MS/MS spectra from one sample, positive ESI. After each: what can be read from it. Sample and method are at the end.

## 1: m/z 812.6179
80.9439 12
86.1011 12
138.8826 12
168.0649 13 C8H10NO3+
184.0719 100
185.0877 13
186.0789 12
207.9917 11 C9H5O4P+•
279.9566 11
406.8821 13
477.8059 14
541.4977 12 C37H65O2+
578.8935 11
651.2827 11
-> Lipid: PC 38:3 (C46H86NO8P, [M+H]+). Observed at 7.2 min.

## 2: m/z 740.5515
86.0990 8
105.1029 4
184.0734 100
315.1735 4
484.2425 4
681.4865 5 C37H71NaO7P+ (loss of C3H9N)
682.4807 5 C36H70NNaO7P+ (loss of C4H10)
703.5703 6
725.5589 14
726.5527 6
740.5492 9 C40H80NNaO7P+ (precursor)
-> The ion is C40H80NNaO7P+. Another ion of the same compound would help confirm this. Observed at 9.3 min.

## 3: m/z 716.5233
98.9789 7
149.1297 9
164.0130 7
165.8512 7
184.0732 100
186.0739 10
239.2342 7
319.2664 7
337.2626 7
371.1497 7
542.4926 9 C36H64NO2+ (loss of C3H11O6P)
575.5064 25 C37H67O4+ (loss of C2H8NO4P)
575.5875 7
578.5363 10
-> The ion is C39H75NO8P+. Class: Glycerophospholipids. Observed at 9.9 min.

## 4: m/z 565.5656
158.9626 11
160.0376 8
226.2521 11 C15H32N+
226.9520 15
268.2963 8
281.2928 25
282.2780 76 C18H36NO+
283.2852 9
299.3044 34 C18H39N2O+
309.3224 25
310.3104 100 C20H40NO+
311.3135 15
312.3153 10
327.3367 14 C20H43N2O+
-> C36H73N2O2+; most likely C36H72N2O2 as [M+H]+. No structure assigned. Observed at 11.9 min.
Ranked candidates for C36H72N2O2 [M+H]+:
N-[2-(hexadecanoylamino)ethyl]octadecanamide, CCCCCCCCCCCCCCCCCC(=O)NCCNC(=O)CCCCCCCCCCCCCCC 0.59
other 0.41

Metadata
Mass spectrometer: maXis
Run details: method: C18 reversed-phase, positive ESI, maXis qTOF; run type: blank
Title: Cross Sectional CF Sputum Samples
Repository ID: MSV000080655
